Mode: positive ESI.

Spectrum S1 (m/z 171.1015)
55.0183   88 (C3H3O+ (C6H12O2 lost));
55.0547   999 (C4H7+ (C5H8O3 lost));
67.0545   145 (C5H7+ (C4H8O3 lost));
69.0338   82 (C4H5O+ (C5H10O2 lost));
69.0702   236 (C5H9+ (C4H6O3 lost));
79.0544   198 (C6H7+ (C3H8O3 lost));
81.0700   197 (C6H9+ (C3H6O3 lost));
83.0856   612 (C6H11+ (C3H4O3 lost));
93.0699   80 (C7H9+ (C2H6O3 lost));
97.1012   904 (C7H13+ (C2H2O3 lost));
107.0855   243 (C8H11+ (CH2O2 + H2O lost));
125.0960   255 (C8H13O+ (CH2O2 lost));
129.0698   99;
143.0854   60
The ion is C9H15O3+. Class: Lactones. RT = 372 s

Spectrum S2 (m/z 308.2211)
67.0545   28;
71.0857   205 (C5H11+);
79.0543   27;
80.0495   81 (C5H6N+);
97.1011   39;
99.0803   159 (C6H11O+);
107.0854   47 (C8H11+);
125.0959   45 (C8H13O+ (C10H17NO2 lost));
138.1275   28;
164.1068   195 (C10H14NO+ (C8H16O2 lost));
192.1380   999 (C12H18NO+ (C6H12O2 lost));
206.1537   39;
290.2111   203 (C18H28NO2+ (H2O lost));
308.2217   70 (precursor)
The ion is C18H30NO3+. RT = 365 s

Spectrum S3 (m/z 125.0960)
55.0183   999 (C3H3O+ (C5H10 lost));
55.0547   785 (C4H7+ (C4H6O lost));
57.0340   36;
67.0545   93 (C5H7+ (C3H6O lost));
69.0338   49 (C4H5O+ (C4H8 lost));
69.0702   329 (C5H9+ (C3H4O lost));
79.0544   227 (C6H7+ (C2H6O lost));
81.0700   275 (C6H9+ (C2H4O lost));
83.0492   214 (C5H7O+ (C3H6 lost));
83.0856   101 (C6H11+ (C2H2O lost));
97.0647   32;
97.1011   201 (C7H13+ (CO lost));
107.0854   139 (C8H11+ (H2O lost));
125.0961   589 (precursor)
The ion is C8H13O+. RT = 374 s

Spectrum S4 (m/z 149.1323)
67.0545   208 (C5H7+ (C6H10 lost));
69.0701   89 (C5H9+ (C6H8 lost));
79.0544   266 (C6H7+ (C5H10 lost));
81.0700   500 (C6H9+ (C5H8 lost));
83.0856   35 (C6H11+ (C5H6 lost));
91.0542   70 (C7H7+ (C4H10 lost));
93.0698   620 (C7H9+ (C4H8 lost));
95.0854   67 (C7H11+ (C4H6 lost));
105.0698   42 (C8H9+ (C3H8 lost));
107.0491   84;
107.0854   514 (C8H11+ (C3H6 lost));
121.1010   237;
131.0854   42;
149.1324   999 (precursor)
The ion is C11H17+. RT = 358 s

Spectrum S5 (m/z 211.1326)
55.0547   189 (C4H7+ (C8H12O3 lost));
79.0544   217 (C6H7+ (C6H12O3 lost));
81.0336   999 (C5H5O+ (C7H14O2 lost));
81.0700   269 (C6H9+ (C6H10O3 lost));
83.0492   373 (C5H7O+ (C7H12O2 lost));
83.0856   454 (C6H11+ (C6H8O3 lost));
91.0542   269 (C7H7+ (C5H12O3 lost));
95.0491   384 (C6H7O+ (C6H12O2 lost));
105.0698   200 (C8H9+ (C4H10O3 lost));
119.0854   222 (C9H11+ (C3H8O3 lost));
147.1167   199 (C11H15+ (CH2O2 + H2O lost));
157.1011   237 (C12H13+ (3 H2O lost));
175.1116   237 (C12H15O+ (2 H2O lost));
193.1221   462 (C12H17O2+ (H2O lost))
The ion is C12H19O3+. RT = 366 s

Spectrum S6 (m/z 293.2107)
67.0545   86 (C5H7+);
71.0858   77 (C5H11+);
81.0700   108 (C6H9+);
93.0699   76 (C7H9+);
95.0491   245 (C6H7O+ (C12H22O2 lost));
95.0855   102 (C7H11+ (C11H18O3 lost));
109.1010   63 (C8H13+ (C10H16O3 lost));
149.0961   69 (C10H13O+ (C8H16O2 lost));
151.1117   601 (C10H15O+ (C8H14O2 lost));
163.1116   99 (C11H15O+ (C7H14O2 lost));
177.1273   82 (C12H17O+ (C6H12O2 lost));
223.1329   80 (C13H19O3+ (C5H10 lost));
275.2002   128 (C18H27O2+ (H2O lost));
293.2108   999 (precursor)
The ion is C18H29O3+. RT = 387 s

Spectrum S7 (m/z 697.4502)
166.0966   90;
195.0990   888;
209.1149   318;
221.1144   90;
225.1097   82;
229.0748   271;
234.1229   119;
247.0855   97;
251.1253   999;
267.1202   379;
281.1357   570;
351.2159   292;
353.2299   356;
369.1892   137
Not annotated. RT = 371 s

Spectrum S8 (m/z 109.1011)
55.0547   71 (C4H7+ (C4H6 lost));
65.0389   27;
67.0545   999 (C5H7+ (C3H6 lost));
69.0701   25;
79.0544   39;
81.0700   206 (C6H9+ (C2H4 lost));
107.0854   26;
109.1011   467 (precursor)
The ion is C8H13+. RT = 381 s

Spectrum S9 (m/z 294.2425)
67.0545   430 (C5H7+);
69.0701   303 (C5H9+);
79.0543   326 (C6H7+);
81.0699   470 (C6H9+);
93.0698   460 (C7H9+);
95.0491   999 (C6H7O+ (C12H25NO lost));
95.0854   309 (C7H11+ (C11H21NO2 lost));
96.0524   354;
107.0854   509 (C8H11+ (C10H21NO2 lost));
151.1116   532 (C10H15O+ (C8H17NO lost));
170.1174   614 (C9H16NO2+ (C9H16 lost));
224.1361   318;
276.2039   287;
277.2160   748 (C18H29O2+ (NH3 lost))
The ion is C18H32NO2+. RT = 360 s

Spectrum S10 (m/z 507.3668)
67.0546   626 (C5H7+);
71.0858   504 (C5H11+);
81.0700   999 (C6H9+);
93.0699   579 (C7H9+);
95.0854   918 (C7H11+);
97.1011   610 (C7H13+);
105.0698   568 (C8H9+);
107.0855   548 (C8H11+);
109.1011   526 (C8H13+);
119.0855   548 (C9H11+);
125.0960   608 (C8H13O+);
131.0854   523 (C10H11+);
133.1011   569;
489.3571   519 (C30H49O5+ (H2O lost))
The ion is C30H51O6+. RT = 388 s

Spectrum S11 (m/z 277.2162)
67.0545   237 (C5H7+);
69.0701   155 (C5H9+);
79.0544   269 (C6H7+ (C12H22O2 lost));
81.0700   318 (C6H9+ (C12H20O2 lost));
93.0698   586 (C7H9+ (C11H20O2 lost));
95.0855   276 (C7H11+ (C11H18O2 lost));
105.0698   148 (C8H9+ (C10H20O2 lost));
107.0855   404 (C8H11+ (C10H18O2 lost));
119.0854   161 (C9H11+ (C9H18O2 lost));
121.1011   278;
135.1166   308 (C10H15+ (C8H14O2 lost));
147.1166   179 (C11H15+ (C7H14O2 lost));
149.1324   205 (C11H17+ (C7H12O2 lost));
277.2160   999 (precursor)
The ion is C18H29O2+. RT = 348 s

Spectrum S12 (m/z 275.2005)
81.0700   106 (C6H9+ (C12H18O2 lost));
91.0542   126 (C7H7+ (C11H20O2 lost));
93.0699   105 (C7H9+ (C11H18O2 lost));
95.0855   97 (C7H11+ (C11H16O2 lost));
105.0699   185 (C8H9+ (C10H18O2 lost));
107.0854   87 (C8H11+ (C10H16O2 lost));
119.0855   179 (C9H11+ (C9H16O2 lost));
131.0854   83 (C10H11+ (C8H16O2 lost));
133.1011   197;
145.1012   99 (C11H13+ (C7H14O2 lost));
147.1168   169 (C11H15+ (C7H12O2 lost));
159.1168   110 (C12H15+ (C6H12O2 lost));
257.1900   130 (C18H25O+ (H2O lost));
275.2005   999 (precursor)
The ion is C18H27O2+. Class: Fatty Acyls. RT = 358 s

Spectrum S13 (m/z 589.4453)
67.0546   686 (C5H7+);
69.0702   402 (C5H9+);
71.0858   486 (C5H11+);
81.0700   999 (C6H9+);
83.0856   428 (C6H11+);
93.0698   615 (C7H9+);
95.0855   924 (C7H11+);
97.1011   585 (C7H13+);
107.0855   563 (C8H11+);
109.1011   580 (C8H13+);
119.0855   407 (C9H11+);
121.1011   494;
125.0960   481 (C8H13O+);
277.2162   959 (C18H29O2+)
The ion is C36H61O6+. RT = 379 s

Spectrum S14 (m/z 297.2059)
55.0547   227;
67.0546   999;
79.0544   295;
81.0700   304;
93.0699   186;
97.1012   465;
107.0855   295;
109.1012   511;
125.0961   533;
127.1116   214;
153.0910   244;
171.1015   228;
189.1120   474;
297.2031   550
Unassigned. RT = 354 s

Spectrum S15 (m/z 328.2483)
56.0499   103;
67.0545   111 (C5H7+);
71.0858   276 (C5H11+);
81.0700   152 (C6H9+);
93.0698   120 (C7H9+);
95.0854   83 (C7H11+);
99.0804   256 (C6H11O+);
116.1069   136;
149.1326   100 (C11H17+ (C7H17NO4 lost));
177.1273   326 (C12H17O+ (C6H17NO3 lost));
180.1383   148 (C11H18NO+ (C7H16O3 lost));
195.1378   125 (C12H19O2+ (C6H15NO2 lost));
198.1487   999 (C11H20NO2+ (C7H14O2 lost));
293.2110   142 (C18H29O3+ (H2O + NH3 lost))
The ion is C18H34NO4+. RT = 372 s

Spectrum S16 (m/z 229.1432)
57.0339   116 (C3H5O+ (C9H16O3 lost));
59.0495   47 (C3H7O+ (C9H14O3 lost));
67.0545   650 (C5H7+ (C7H14O4 lost));
81.0699   95 (C6H9+ (C6H12O4 lost));
83.0856   76 (C6H11+ (C6H10O4 lost));
91.0541   60 (C7H7+ (C5H14O4 lost));
95.0854   74 (C7H11+ (C5H10O4 lost));
109.1011   999 (C8H13+ (C4H8O4 lost));
111.0804   53 (C7H11O+ (C5H10O3 lost));
119.0854   84 (C9H11+ (C3H10O4 lost));
137.0959   62 (C9H13O+ (C3H8O3 lost));
155.1064   100 (C9H15O2+ (C3H6O2 lost));
173.1172   241 (C9H17O3+ (C3H4O lost));
229.1430   321 (precursor)
C12H21O4+; most likely C12H20O4 as [M+H]+. No structure assigned. RT = 366 s

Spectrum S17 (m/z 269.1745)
57.0339   242 (C3H5O+);
67.0545   680 (C5H7+);
69.0701   249 (C5H9+);
79.0543   348 (C6H7+ (C9H18O4 lost));
81.0700   999 (C6H9+ (C9H16O4 lost));
83.0855   241 (C6H11+ (C9H14O4 lost));
93.0698   779 (C7H9+ (C8H16O4 lost));
95.0854   270 (C7H11+ (C8H14O4 lost));
97.0647   193 (C6H9O+ (C9H16O3 lost));
107.0854   462 (C8H11+ (C7H14O4 lost));
121.1010   294;
149.1324   567 (C11H17+ (C4H8O4 lost));
159.1167   275 (C12H15+ (C3H10O4 lost));
269.1742   564 (precursor)
The ion is C15H25O4+. RT = 364 s

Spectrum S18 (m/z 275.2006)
81.0699   54 (C6H9+ (C12H18O2 lost));
91.0541   57 (C7H7+ (C11H20O2 lost));
93.0699   61 (C7H9+ (C11H18O2 lost));
95.0854   47 (C7H11+ (C11H16O2 lost));
105.0698   102 (C8H9+ (C10H18O2 lost));
107.0855   40 (C8H11+ (C10H16O2 lost));
119.0854   92 (C9H11+ (C9H16O2 lost));
131.0856   45 (C10H11+ (C8H16O2 lost));
133.1010   103;
145.1013   45 (C11H13+ (C7H14O2 lost));
147.1168   90 (C11H15+ (C7H12O2 lost));
159.1167   42 (C12H15+ (C6H12O2 lost));
257.1895   49 (C18H25O+ (H2O lost));
275.2005   999 (precursor)
The ion is C18H27O2+. Class: Fatty Acyls. RT = 380 s

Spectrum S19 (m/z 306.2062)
67.0545   48 (C5H7+);
79.0544   48 (C6H7+);
81.0700   61 (C6H9+);
93.0699   98 (C7H9+);
94.0732   55;
95.0855   55 (C7H11+);
107.0855   61 (C8H11+ (C10H17NO3 lost));
108.0888   41;
121.1011   50;
136.1202   41;
260.2007   310 (C17H26NO+ (CH2O2 lost));
270.1850   51 (C18H24NO+ (2 H2O lost));
288.1956   999 (C18H26NO2+ (H2O lost));
306.2064   612 (precursor)
C18H28NO3+; most likely C18H27NO3 as [M+H]+. No structure assigned. RT = 375 s.
Possible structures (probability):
CCCCCC(O)C=Cc1ocnc1CCCCCCC(=O)O as [M+H-H2O]+ (0.07)
CC(CCC(=O)O)C1CCC2C3CCC(=O)NC3=CCC12C as [M+H]+ (0.03)
not listed (0.90)

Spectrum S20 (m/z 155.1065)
55.0547   159 (C4H7+ (C5H8O2 lost));
57.0340   85 (C3H5O+ (C6H10O lost));
67.0545   999 (C5H7+ (C4H8O2 lost));
71.0130   163 (C3H3O2+ (C6H12 lost));
71.0494   148 (C4H7O+ (C5H8O lost));
81.0700   173 (C6H9+ (C3H6O2 lost));
83.0856   75 (C6H11+ (C3H4O2 lost));
85.0285   67 (C4H5O2+ (C5H10 lost));
91.0542   93 (C7H7+ (C2H8O2 lost));
93.0699   82 (C7H9+ (C2H6O2 lost));
95.0855   380 (C7H11+ (C2H4O2 lost));
99.0440   60 (C5H7O2+ (C4H8 lost));
109.1012   347 (C8H13+ (CH2O2 lost));
155.1065   161 (precursor)
The ion is C9H15O2+. RT = 351 s

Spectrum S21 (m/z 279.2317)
67.0546   768 (C5H7+);
69.0702   89 (C5H9+);
81.0700   999 (C6H9+ (C12H22O2 lost));
93.0699   98 (C7H9+ (C11H22O2 lost));
95.0855   897 (C7H11+ (C11H20O2 lost));
107.0855   89 (C8H11+ (C10H20O2 lost));
109.1012   346 (C8H13+ (C10H18O2 lost));
121.1012   103;
123.1167   200 (C9H15+ (C9H16O2 lost));
135.1167   85 (C10H15+ (C8H16O2 lost));
137.1324   156 (C10H17+ (C8H14O2 lost));
149.1324   73 (C11H17+ (C7H14O2 lost));
173.1325   111;
279.2318   260 (precursor)
The ion is C18H31O2+. RT = 387 s

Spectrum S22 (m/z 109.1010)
55.0547   72 (C4H7+ (C4H6 lost));
65.0389   22;
67.0545   999 (C5H7+ (C3H6 lost));
69.0701   35;
79.0544   71 (C6H7+ (C2H6 lost));
81.0700   297 (C6H9+ (C2H4 lost));
107.0855   34;
109.1011   774 (precursor)
The ion is C8H13+. May be an in-source fragment. RT = 357 s

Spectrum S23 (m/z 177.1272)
67.0545   66 (C5H7+ (C7H10O lost));
79.0544   87 (C6H7+ (C6H10O lost));
81.0700   128 (C6H9+ (C6H8O lost));
91.0541   64 (C7H7+ (C5H10O lost));
93.0698   183 (C7H9+ (C5H8O lost));
107.0490   69 (C7H7O+ (C5H10 lost));
107.0855   83 (C8H11+ (C4H6O lost));
117.0697   86 (C9H9+ (C3H8O lost));
121.1011   74;
131.0854   83 (C10H11+ (C2H6O lost));
133.1011   146;
149.1324   91 (C11H17+ (CO lost));
159.1168   231 (C12H15+ (H2O lost));
177.1272   999 (precursor)
The ion is C12H17O+. RT = 388 s

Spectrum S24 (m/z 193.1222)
67.0545   203 (C5H7+ (C7H10O2 lost));
79.0543   185 (C6H7+ (C6H10O2 lost));
80.0496   209;
81.0336   999 (C5H5O+ (C7H12O lost));
81.0699   178 (C6H9+ (C6H8O2 lost));
83.0856   180 (C6H11+ (C6H6O2 lost));
91.0542   240 (C7H7+ (C5H10O2 lost));
93.0698   205 (C7H9+ (C5H8O2 lost));
95.0491   464 (C6H7O+ (C6H10O lost));
105.0698   173 (C8H9+ (C4H8O2 lost));
119.0854   181 (C9H11+ (C3H6O2 lost));
133.1010   311;
147.1166   187 (C11H15+ (CH2O2 lost));
193.1221   364 (precursor)
The ion is C12H17O2+. RT = 366 s

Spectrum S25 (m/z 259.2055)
105.0698   348 (C8H9+ (C10H18O lost));
119.0855   171 (C9H11+ (C9H16O lost));
131.0855   176 (C10H11+ (C8H16O lost));
133.1010   176;
143.0855   214 (C11H11+ (C7H16O lost));
145.1011   281 (C11H13+ (C7H14O lost));
147.1167   257 (C11H15+ (C7H12O lost));
159.1167   200 (C12H15+ (C6H12O lost));
161.1324   344 (C12H17+ (C6H10O lost));
171.1168   185 (C13H15+ (C5H12O lost));
173.1324   237 (C13H17+ (C5H10O lost));
185.1323   193 (C14H17+ (C4H10O lost));
241.1950   387 (C18H25+ (H2O lost));
259.2054   999 (precursor)
The ion is C18H27O+. Class: Fatty Acyls. RT = 368 s

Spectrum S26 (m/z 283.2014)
82.0652   810 (C5H8N+);
84.0809   999 (C5H10N+ (C10H17NO3 lost));
98.0600   95 (C5H8NO+ (C10H19NO2 lost));
130.0862   225 (C6H12NO2+ (C9H15NO lost));
154.1225   93 (C9H16NO+ (C6H11NO2 lost));
156.1383   73 (C9H18NO+ (C6H9NO2 lost));
168.1382   35;
192.1744   26;
202.1588   85 (C14H20N+ (CH7NO3 lost));
219.1855   267 (C14H23N2+ (CH2O2 + H2O lost));
237.1960   420 (C14H25N2O+ (CH2O2 lost));
283.2016   380 (precursor)
The ion is C15H27N2O3+. RT = 376 s

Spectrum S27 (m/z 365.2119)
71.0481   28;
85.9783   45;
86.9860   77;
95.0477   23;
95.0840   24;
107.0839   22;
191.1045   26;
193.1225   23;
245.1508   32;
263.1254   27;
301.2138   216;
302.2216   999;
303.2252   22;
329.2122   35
No confident match or formula. RT = 359 s

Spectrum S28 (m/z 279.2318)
67.0545   762 (C5H7+);
69.0701   93 (C5H9+);
81.0700   999 (C6H9+ (C12H22O2 lost));
83.0855   75 (C6H11+ (C12H20O2 lost));
93.0698   107 (C7H9+ (C11H22O2 lost));
95.0854   930 (C7H11+ (C11H20O2 lost));
107.0855   90 (C8H11+ (C10H20O2 lost));
109.1011   382 (C8H13+ (C10H18O2 lost));
121.1011   105;
123.1167   232 (C9H15+ (C9H16O2 lost));
135.1167   95 (C10H15+ (C8H16O2 lost));
137.1324   161 (C10H17+ (C8H14O2 lost));
173.1325   104;
279.2317   297 (precursor)
The ion is C18H31O2+. Class: Fatty Acyls. RT = 364 s

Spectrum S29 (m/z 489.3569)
67.0546   545 (C5H7+);
69.0702   411 (C5H9+);
81.0700   854 (C6H9+);
93.0699   574 (C7H9+);
95.0855   512 (C7H11+);
97.1011   369 (C7H13+);
105.0699   405 (C8H9+);
107.0855   452 (C8H11+);
131.0856   366 (C10H11+);
133.1011   411;
151.1118   620 (C10H15O+);
453.3365   396 (C30H45O3+ (2 H2O lost));
471.3471   695 (C30H47O4+ (H2O lost));
489.3602   999 (precursor)
The ion is C30H49O5+. RT = 356 s

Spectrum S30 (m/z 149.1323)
55.0547   26 (C4H7+ (C7H10 lost));
67.0545   183 (C5H7+ (C6H10 lost));
69.0701   84 (C5H9+ (C6H8 lost));
79.0544   190 (C6H7+ (C5H10 lost));
81.0700   467 (C6H9+ (C5H8 lost));
83.0856   40 (C6H11+ (C5H6 lost));
91.0541   41 (C7H7+ (C4H10 lost));
93.0698   514 (C7H9+ (C4H8 lost));
95.0854   66 (C7H11+ (C4H6 lost));
105.0699   21;
107.0491   14;
107.0854   453 (C8H11+ (C3H6 lost));
121.1010   190;
149.1324   999 (precursor)
The ion is C11H17+. RT = 387 s

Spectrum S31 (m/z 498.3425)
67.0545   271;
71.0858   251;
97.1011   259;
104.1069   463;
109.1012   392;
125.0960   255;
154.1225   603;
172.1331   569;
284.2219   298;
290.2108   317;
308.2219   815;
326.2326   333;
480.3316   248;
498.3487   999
Unknown. RT = 349 s

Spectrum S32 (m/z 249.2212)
67.0545   407 (C5H7+ (C12H22O lost));
81.0700   580 (C6H9+ (C11H20O lost));
93.0698   335 (C7H9+ (C10H20O lost));
95.0854   690 (C7H11+ (C10H18O lost));
107.0854   242 (C8H11+ (C9H18O lost));
109.1011   382 (C8H13+ (C9H16O lost));
119.0854   491 (C9H11+ (C8H18O lost));
121.1011   291;
133.1010   481;
137.0960   480 (C9H13O+ (C8H16 lost));
147.1167   272 (C11H15+ (C6H14O lost));
203.1793   454 (C15H23+ (C2H6O lost));
231.2104   254 (C17H27+ (H2O lost));
249.2213   999 (precursor)
The ion is C17H29O+. RT = 360 s

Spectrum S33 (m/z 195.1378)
67.0545   536 (C5H7+ (C7H12O2 lost));
69.0701   156 (C5H9+ (C7H10O2 lost));
79.0544   307 (C6H7+ (C6H12O2 lost));
81.0700   999 (C6H9+ (C6H10O2 lost));
91.0541   214 (C7H7+ (C5H12O2 lost));
93.0698   698 (C7H9+ (C5H10O2 lost));
95.0854   461 (C7H11+ (C5H8O2 lost));
107.0854   326 (C8H11+ (C4H8O2 lost));
133.1010   264;
135.1167   552 (C10H15+ (C2H4O2 lost));
149.1324   293 (C11H17+ (CH2O2 lost));
159.1168   270 (C12H15+ (2 H2O lost));
177.1272   224 (C12H17O+ (H2O lost));
195.1375   342 (precursor)
The ion is C12H19O2+. RT = 367 s

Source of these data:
Source given for the study: environmental samples
MS platform: Q Exactive
Method: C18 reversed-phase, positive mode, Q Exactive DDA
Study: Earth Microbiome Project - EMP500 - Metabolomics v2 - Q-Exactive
